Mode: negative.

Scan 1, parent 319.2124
99.082:3% (C6H11O-)|109.066:1% (C7H9O-)|111.081:3% (C7H11O-)|113.097:2% (C7H13O-)|123.081:3% (C8H11O- loss of C8H20O5)|125.097:2% (C8H13O- loss of C8H18O5)|129.092:5% (C7H13O2- loss of C9H18O4)|141.092:5% (C8H13O2- loss of C8H18O4)|153.092:4% (C9H13O2- loss of C7H18O4)|159.102:4% (C8H15O3- loss of C8H16O3)|235.170:2% (C15H23O2- loss of CH8O4)|253.181:5% (C15H25O3- loss of CH6O3)|273.206:2% (C15H29O4- loss of CH2O2)|319.212:100% (C16H31O6- precursor)
ID: Composition C16H31O6-; not identified further. (p = 0.99). CE 27.5.

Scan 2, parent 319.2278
55.019:3%|111.082:8% (C7H11O-)|123.082:4%|207.176:15% (C14H23O- loss of C6H8O2)|275.238:100% (C19H31O- loss of CO2)|276.243:7%|319.228:98% (C20H31O3- precursor)
ID: C20H31O3-; most likely C20H32O3 as [M-H]-. No structure assigned. (p = 0.95). CE 27.5.

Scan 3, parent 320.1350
59.014:45% (C2H3O2-)|69.034:9% (C4H5O-)|69.902:7%|69.905:6%|71.014:20% (C3H3O2-)|73.029:11% (C3H5O2-)|83.014:5% (C4H3O2-)|85.029:9% (C4H5O2-)|101.024:20% (C4H5O3-)|113.025:100% (C5H5O3-)|136.077:6% (C8H10NO- loss of C5H12O7)|140.071:4% (C7H10NO2- loss of C6H12O6)|161.045:11% (C6H9O5- loss of C7H13NO3)|207.087:48% (C8H15O6- loss of C5H7NO2)
ID: Composition C13H22NO8-; not identified further. (p = 0.94). CE 27.5.

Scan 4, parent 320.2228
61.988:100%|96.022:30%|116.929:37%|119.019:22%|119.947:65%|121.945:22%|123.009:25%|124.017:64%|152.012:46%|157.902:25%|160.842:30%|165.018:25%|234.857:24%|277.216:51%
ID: Unknown. CE 27.5.

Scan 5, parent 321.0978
59.014:3%|85.029:16% (C4H5O2-)|132.022:15%|133.030:3%|134.037:21% (C8H6O2-•)|149.061:8% (C9H9O2- loss of C7H8O5)|160.017:82%|161.020:3%|175.040:100% (C10H7O3- loss of C6H10O4)|176.044:5%|178.027:8%|193.051:36% (C10H9O4- loss of C6H8O3)|217.051:3%|321.098:46% (C16H17O7- precursor)
ID: C16H17O7-; most likely C16H18O7 as [M-H]-. No structure assigned. Class: Cinnamic acids and derivatives. (p = 0.97). CE 27.5.

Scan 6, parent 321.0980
101.061:4%|111.045:2%|147.045:100% (C9H7O2- loss of C7H10O5)|148.048:3%|155.035:3%|173.046:3%|193.051:2%|321.099:5% (C16H17O7- precursor)
ID: C16H17O7-; most likely C16H18O7 as [M-H]-. No structure assigned. Class: Organooxygen compounds. (p = 1.00). CE 27.5.
Chance of each structure for C16H18O7 [M-H]-: 0.07 5-O-Cinnamoylquinic acid, O=C(C=Cc1ccccc1)OC1CC(O)(C(=O)O)CC(O)C1O (in silico); 0.04 O=C(C=Cc1ccccc1)OC(=O)C1(O)CC(O)C(O)C(O)C1; 0.89 something else

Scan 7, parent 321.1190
59.014:23% (C2H3O2-)|69.035:13% (C4H5O-)|71.014:14% (C3H3O2-)|73.029:8% (C3H5O2-)|83.014:4%|85.029:9% (C4H5O2-)|99.009:3%|101.024:19% (C4H5O3-)|113.024:100% (C5H5O3-)|114.028:2%|160.040:2%|161.046:5% (C6H9O5- loss of C7H12O4)|207.087:53% (C8H15O6- loss of C5H6O3)
ID: Composition C13H21O9-; not identified further. (p = 0.99). CE 27.5.

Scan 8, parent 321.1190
59.014:25% (C2H3O2-)|69.035:15% (C4H5O-)|71.014:15% (C3H3O2-)|73.029:7% (C3H5O2-)|83.014:6% (C4H3O2-)|85.030:9% (C4H5O2-)|89.025:3%|99.009:2%|101.024:20% (C4H5O3-)|113.024:100% (C5H5O3-)|114.028:2%|161.045:9% (C6H9O5- loss of C7H12O4)|207.087:52% (C8H15O6- loss of C5H6O3)|208.091:3%
ID: Composition C13H21O9-; not identified further. (p = 0.99). CE 27.5.

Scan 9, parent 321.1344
73.029:9% (C3H5O2-)|113.025:12% (C5H5O3-)|113.061:37% (C6H9O2-)|121.030:54% (C7H5O2-)|125.061:18% (C7H9O2- loss of C10H12O4)|136.053:37% (C8H8O2-•)|151.040:11% (C8H7O3- loss of C9H14O3)|168.043:9%|230.094:24% (C14H14O3-•)|233.118:12% (C14H17O3- loss of C3H4O3)|234.125:7%|245.119:11% (C15H17O3- loss of C2H4O3)|262.121:15% (C15H18O4-•)|277.144:100% (C16H21O4- loss of CO2)
ID: C17H21O6-; most likely C17H22O6 as [M-H]-. No structure assigned. (p = 0.99). CE 27.5.

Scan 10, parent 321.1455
59.014:30% (C2H3O2-)|112.041:4% (C5H6NO2-)|122.061:5% (C7H8NO- loss of C9H13NO4)|124.040:5% (C6H6NO2- loss of C10H15NO3)|124.077:7% (C7H10NO- loss of C9H11NO4)|134.061:4% (C8H8NO- loss of C8H13NO4)|136.077:100% (C8H10NO- loss of C8H11NO4)|137.061:12% (C8H9O2- loss of C8H12N2O3)|137.080:3%|138.056:14% (C7H8NO2- loss of C9H13NO3)|138.092:10% (C8H12NO- loss of C8H9NO4)|184.061:8% (C8H10NO4- loss of C8H11NO)|259.145:21% (C15H19N2O2- loss of CH2O3)|321.147:3% (C16H21N2O5- precursor)
ID: C16H21N2O5-; most likely C16H22N2O5 as [M-H]-. No structure assigned. (p = 0.86). CE 27.5.

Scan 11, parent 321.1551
59.014:28% (C2H3O2-)|71.014:17% (C3H3O2-)|73.029:3% (C3H5O2-)|83.014:3% (C4H3O2-)|85.029:5% (C4H5O2-)|89.024:8% (C3H5O3-)|101.024:9% (C4H5O3-)|113.024:5% (C5H5O3-)|119.035:2% (C4H7O4-)|132.045:3%|141.092:3% (C8H13O2- loss of C6H12O6)|159.103:25% (C8H15O3- loss of C6H10O5)|160.040:20%|321.155:100% (C14H25O8- precursor)
ID: C14H25O8-; most likely C14H26O8 as [M-H]-. No structure assigned. Class: Fatty Acyls. (p = 0.95). CE 27.5.
Chance of each structure for C14H26O8 [M-H]-: 0.16 CCCCCCC(OC1OC(CO)C(O)C(O)C1O)C(=O)O (in silico); 0.84 something else

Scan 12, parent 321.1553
59.014:100% (C2H3O2-)|71.014:2%|89.025:4%|136.077:2%
ID: C14H25O8-; most likely C14H26O8 as [M-H]-. No structure assigned. (p = 0.72). CE 27.5.

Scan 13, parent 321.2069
95.014:2% (C5H3O2-)|96.022:8% (C5H4O2-•)|111.009:1% (C5H3O3-)|123.009:4%|124.017:15% (C6H4O3-•)|152.011:14% (C7H4O4-•)|165.019:2% (C8H5O4- loss of C11H24)|166.027:3% (C8H6O4-•)|184.001:1%|223.207:1% (C15H27O- loss of C4H2O3)|293.212:7% (C18H29O3- loss of CO)|293.242:1%|294.214:1%|321.207:100% (C19H29O4- precursor)
ID: [M-H]- of Rapanone (C19H30O4); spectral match. CCCCCCCCCCCCCC1=C(O)C(=O)C=C(O)C1=O Chain isomers are possible. CE 27.5.

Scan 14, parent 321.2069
59.014:1%|70.017:1%|95.014:1% (C5H3O2-)|96.022:6% (C5H4O2-•)|111.009:2% (C5H3O3-)|123.009:3%|124.017:12% (C6H4O3-•)|152.011:10% (C7H4O4-•)|165.019:2% (C8H5O4- loss of C11H24)|166.027:3% (C8H6O4-•)|184.002:1%|293.212:6% (C18H29O3- loss of CO)|294.214:1%|321.207:100% (C19H29O4- precursor)
ID: Rapanone, C19H30O4, [M-H]-, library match (level 2). SMILES CCCCCCCCCCCCCC1=C(O)C(=O)C=C(O)C1=O Chain, branch and double-bond positions are not determined. CE 27.5.

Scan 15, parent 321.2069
59.014:3% (C2H3O2-)|61.988:2%|78.959:4%|84.021:2%|99.009:2% (C4H3O3-)|125.025:2% (C6H5O3- loss of C13H24O)|141.017:2%|160.040:5%|223.207:14% (C15H27O- loss of C4H2O3)|251.202:8% (C16H27O2- loss of C3H2O2)|279.197:22% (C17H27O3- loss of C2H2O)|279.266:2%|293.213:2% (C18H29O3- loss of CO)|321.207:100% (C19H29O4- precursor)
ID: C19H29O4-; most likely C19H30O4 as [M-H]-. No structure assigned. (p = 0.97). CE 27.5.
Chance of each structure for C19H30O4 [M-H]-: 0.45 Rapanone, CCCCCCCCCCCCCC1=C(O)C(=O)C=C(O)C1=O; 0.07 C=C1OC(O)=C(C(=O)CCCCCCCCCCCCC)C1=O (in silico); 0.48 something else

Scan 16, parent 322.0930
132.046:13% (C8H6NO- loss of C7H10O6)|160.040:100% (C9H6NO2- loss of C6H10O5)|161.044:4%|322.093:12% (C15H16NO7- precursor)
ID: C15H16NO7-; most likely C15H17NO7 as [M-H]-. No structure assigned. (p = 0.98). CE 27.5.

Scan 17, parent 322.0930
132.046:13% (C8H6NO- loss of C7H10O6)|160.040:100% (C9H6NO2- loss of C6H10O5)|161.044:4%|322.093:13% (C15H16NO7- precursor)
ID: C15H16NO7-; most likely C15H17NO7 as [M-H]-. No structure assigned. (p = 0.98). CE 27.5.

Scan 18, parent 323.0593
59.013:2%|79.957:34%|93.034:2%|106.042:7%|122.037:27% (C7H6O2-•)|137.061:62% (C8H9O2- loss of C7H6O4S)|138.064:2%|203.072:2%|243.102:76% (C15H15O3- loss of SO3)|244.106:5%|323.059:100% (C15H15O6S- precursor)
ID: C15H15O6S-; most likely C15H16O6S as [M-H]-. No structure assigned. (p = 0.99). CE 27.5.

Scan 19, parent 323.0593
59.014:4% (C2H3O2-)|79.957:20%|93.034:2%|106.042:7%|122.037:26% (C7H6O2-•)|137.061:62% (C8H9O2- loss of C7H6O4S)|138.064:2%|221.082:2%|243.102:81% (C15H15O3- loss of SO3)|244.106:5%|323.059:100% (C15H15O6S- precursor)
ID: C15H15O6S-; most likely C15H16O6S as [M-H]-. No structure assigned. Class: Stilbenes. (p = 0.99). CE 27.5.

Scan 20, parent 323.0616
59.014:41% (C2H3O2-)|71.014:9% (C3H3O2-)|85.029:2%|87.045:44% (C4H7O2-)|89.024:9% (C3H5O3-)|99.045:2%|101.024:6% (C4H5O3-)|113.024:7% (C5H5O3-)|119.035:4%|131.035:100% (C5H7O4- loss of C6H8O7)|132.038:3%|143.035:10% (C6H7O4- loss of C5H8O7)|241.020:2%
ID: Level 4: C11H16O11 | [M-H]-. CE 27.5.

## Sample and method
Species named by the depositors: Stemona japonica
MS platform: Q Exactive
Title: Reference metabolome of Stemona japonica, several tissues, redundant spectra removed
